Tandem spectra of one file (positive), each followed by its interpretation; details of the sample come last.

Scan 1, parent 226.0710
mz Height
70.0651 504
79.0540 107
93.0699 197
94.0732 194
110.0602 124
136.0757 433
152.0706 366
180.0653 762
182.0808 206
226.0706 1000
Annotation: Likely formula C10H11NO5 ([M+H]+, ion C10H12NO5+). It comes off at 2.9 min.
Peaks:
- 70.0651: C4H8N+
- 79.0540: C6H7+
- 93.0699: C7H9+
- 110.0602: C6H8NO+
- 136.0757: C8H10NO+ (loss of C2H2O4)
- 152.0706: C8H10NO2+ (loss of C2H2O3)
- 180.0653: C9H10NO3+ (loss of CH2O2)
- 182.0808: C9H12NO3+ (loss of CO2)
- 226.0706: C10H12NO5+ (precursor)

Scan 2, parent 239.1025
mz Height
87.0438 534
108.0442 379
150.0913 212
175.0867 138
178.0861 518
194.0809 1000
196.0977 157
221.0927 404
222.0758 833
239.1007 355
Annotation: The ion is C11H15N2O4+. It comes off at 2.9 min.
Peaks:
- 87.0438: C4H7O2+
- 108.0442: C6H6NO+
- 150.0913: C9H12NO+ (loss of C2H3NO3)
- 175.0867: C10H11N2O+ (loss of CH2O2 + H2O)
- 178.0861: C10H12NO2+ (loss of CH3NO2)
- 194.0809: C10H12NO3+ (loss of CH3NO)
- 221.0927: C11H13N2O3+ (loss of H2O)
- 222.0758: C11H12NO4+ (loss of NH3)
- 239.1007: C11H15N2O4+ (precursor)

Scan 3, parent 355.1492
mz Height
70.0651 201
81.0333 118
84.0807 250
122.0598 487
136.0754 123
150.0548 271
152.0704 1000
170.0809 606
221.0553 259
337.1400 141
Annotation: Ion formula probably C16H23N2O7+. It comes off at 3.0 min.
Peaks:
- 70.0651: C4H8N+
- 81.0333: C5H5O+
- 84.0807: C5H10N+
- 122.0598: C7H8NO+
- 136.0754: C8H10NO+
- 150.0548: C8H8NO2+
- 152.0704: C8H10NO2+
- 170.0809: C8H12NO3+
- 221.0553: C10H9N2O4+
- 337.1400: C16H21N2O6+ (loss of H2O)

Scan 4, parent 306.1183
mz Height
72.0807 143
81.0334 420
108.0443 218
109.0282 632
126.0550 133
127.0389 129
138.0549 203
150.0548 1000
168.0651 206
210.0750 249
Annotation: Likely formula C12H19NO8 ([M+H]+, ion C12H20NO8+). Likely class: Organooxygen compounds. It comes off at 3.0 min.
Peaks:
- 72.0807: C4H10N+
- 81.0334: C5H5O+
- 108.0443: C6H6NO+
- 109.0282: C6H5O2+
- 126.0550: C6H8NO2+
- 127.0389: C6H7O3+
- 138.0549: C7H8NO2+
- 150.0548: C8H8NO2+
- 168.0651: C8H10NO3+
- 210.0750: C10H12NO4+ (loss of C2H8O4)

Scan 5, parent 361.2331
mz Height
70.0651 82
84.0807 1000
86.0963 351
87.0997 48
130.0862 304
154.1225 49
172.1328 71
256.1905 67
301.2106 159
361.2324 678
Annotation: Likely formula C17H32N2O6 ([M+H]+, ion C17H33N2O6+). Likely class: Carboxylic acids and derivatives. It comes off at 3.3 min.
Peaks:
- 70.0651: C4H8N+
- 84.0807: C5H10N+
- 86.0963: C5H12N+
- 130.0862: C6H12NO2+
- 154.1225: C9H16NO+
- 172.1328: C9H18NO2+
- 256.1905: C14H26NO3+
- 361.2324: C17H33N2O6+ (precursor)

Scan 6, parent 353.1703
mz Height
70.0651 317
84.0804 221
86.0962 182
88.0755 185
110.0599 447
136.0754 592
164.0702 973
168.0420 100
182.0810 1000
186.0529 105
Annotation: Ion formula probably C17H25N2O6+. Another ion of the same compound would help confirm this. It comes off at 3.8 min.
Peaks:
- 70.0651: C4H8N+
- 84.0804: C5H10N+
- 86.0962: C5H12N+
- 88.0755: C4H10NO+
- 110.0599: C6H8NO+
- 136.0754: C8H10NO+
- 164.0702: C9H10NO2+
- 182.0810: C9H12NO3+
- 186.0529: C8H10O5+•

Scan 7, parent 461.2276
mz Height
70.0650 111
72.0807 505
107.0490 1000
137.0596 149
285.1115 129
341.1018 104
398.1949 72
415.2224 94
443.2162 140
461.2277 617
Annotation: Level 4: C24H32N2O7 | [M+H]+. It comes off at 3.9 min.
Peaks:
- 70.0650: C4H8N+
- 72.0807: C4H10N+
- 107.0490: C7H7O+
- 137.0596: C8H9O2+
- 285.1115: C17H17O4+
- 398.1949: C23H28NO5+ (loss of CH5NO2)
- 415.2224: C23H31N2O5+ (loss of CH2O2)
- 443.2162: C24H31N2O6+ (loss of H2O)
- 461.2277: C24H33N2O7+ (precursor)

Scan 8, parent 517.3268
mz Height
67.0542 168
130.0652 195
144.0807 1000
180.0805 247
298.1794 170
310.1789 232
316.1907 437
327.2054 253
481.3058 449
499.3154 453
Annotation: Precursor ion composition C29H45N2O6+; no structure assigned. It comes off at 5.3 min.
Peaks:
- 67.0542: C5H7+
- 130.0652: C9H8N+
- 144.0807: C10H10N+
- 180.0805: C13H10N+
- 298.1794: C19H24NO2+
- 310.1789: C20H24NO2+
- 316.1907: C19H26NO3+
- 327.2054: C20H27N2O2+
- 481.3058: C29H41N2O4+ (loss of 2 H2O)
- 499.3154: C29H43N2O5+ (loss of H2O)

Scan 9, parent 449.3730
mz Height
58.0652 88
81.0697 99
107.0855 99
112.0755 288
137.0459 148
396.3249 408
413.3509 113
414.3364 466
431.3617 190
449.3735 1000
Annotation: Likely formula C27H48N2O3 ([M+H]+, ion C27H49N2O3+). Likely class: Steroids and steroid derivatives. It comes off at 5.5 min.
Structure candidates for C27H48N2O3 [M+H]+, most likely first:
- CC(CCC(=O)NCCCN)C1CCC2C3CCC4CC(O)CCC4(C)C3CC(O)C12C (in silico): 8%
- CC(CCC(=O)NCCCN)C1CCC2C3C(O)CC4CCCCC4(C)C3CC(O)C12C (in silico): 6%
- other: 86%
Peaks:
- 58.0652: C3H8N+
- 81.0697: C6H9+
- 107.0855: C8H11+
- 112.0755: C6H10NO+
- 137.0459: C7H7NO2+•
- 396.3249: C27H42NO+ (loss of 2 H2O + NH3)
- 413.3509: C27H45N2O+ (loss of 2 H2O)
- 414.3364: C27H44NO2+ (loss of H2O + NH3)
- 431.3617: C27H47N2O2+ (loss of H2O)
- 449.3735: C27H49N2O3+ (precursor)

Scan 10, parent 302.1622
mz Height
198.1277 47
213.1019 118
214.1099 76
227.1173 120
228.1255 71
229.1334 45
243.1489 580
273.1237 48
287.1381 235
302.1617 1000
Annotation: Not annotated. It comes off at 5.6 min.

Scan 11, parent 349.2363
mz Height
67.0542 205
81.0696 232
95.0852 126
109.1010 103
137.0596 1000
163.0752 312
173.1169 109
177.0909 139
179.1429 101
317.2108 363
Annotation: Ion formula probably C21H33O4+. It comes off at 5.8 min.
Peaks:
- 67.0542: C5H7+
- 81.0696: C6H9+
- 95.0852: C7H11+
- 109.1010: C8H13+
- 137.0596: C8H9O2+
- 163.0752: C10H11O2+
- 173.1169: C9H17O3+
- 177.0909: C11H13O2+
- 179.1429: C12H19O+
- 317.2108: C20H29O3+ (loss of CH4O)

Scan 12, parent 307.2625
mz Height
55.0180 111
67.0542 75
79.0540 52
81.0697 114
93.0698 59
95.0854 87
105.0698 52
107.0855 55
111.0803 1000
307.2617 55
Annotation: The ion is C20H35O2+. It comes off at 6.1 min.
Peaks:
- 55.0180: C3H3O+
- 67.0542: C5H7+
- 79.0540: C6H7+
- 81.0697: C6H9+
- 93.0698: C7H9+
- 95.0854: C7H11+
- 105.0698: C8H9+
- 107.0855: C8H11+
- 111.0803: C7H11O+
- 307.2617: C20H35O2+ (precursor)

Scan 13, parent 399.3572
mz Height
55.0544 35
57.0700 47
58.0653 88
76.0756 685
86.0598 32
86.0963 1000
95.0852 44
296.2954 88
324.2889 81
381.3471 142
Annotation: Likely formula C23H46N2O3 ([M+H]+, ion C23H47N2O3+). Likely class: Carboxylic acids and derivatives. It comes off at 8.1 min.
Peaks:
- 57.0700: C4H9+
- 58.0653: C3H8N+
- 76.0756: C3H10NO+
- 86.0963: C5H12N+
- 95.0852: C7H11+
- 296.2954: C19H38NO+
- 324.2889: C20H38NO2+ (loss of C3H9NO)
- 381.3471: C23H45N2O2+ (loss of H2O)

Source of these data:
Species: Mus musculus
Acquired on: Q Exactive
Study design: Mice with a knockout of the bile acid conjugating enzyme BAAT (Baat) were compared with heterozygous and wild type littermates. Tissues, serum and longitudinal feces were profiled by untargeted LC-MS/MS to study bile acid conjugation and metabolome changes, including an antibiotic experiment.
Genotype: heterozygous Baat knockout
Extract: 70% methanol
Material: feces
Study: BAAT knockout mouse metabolome
MassIVE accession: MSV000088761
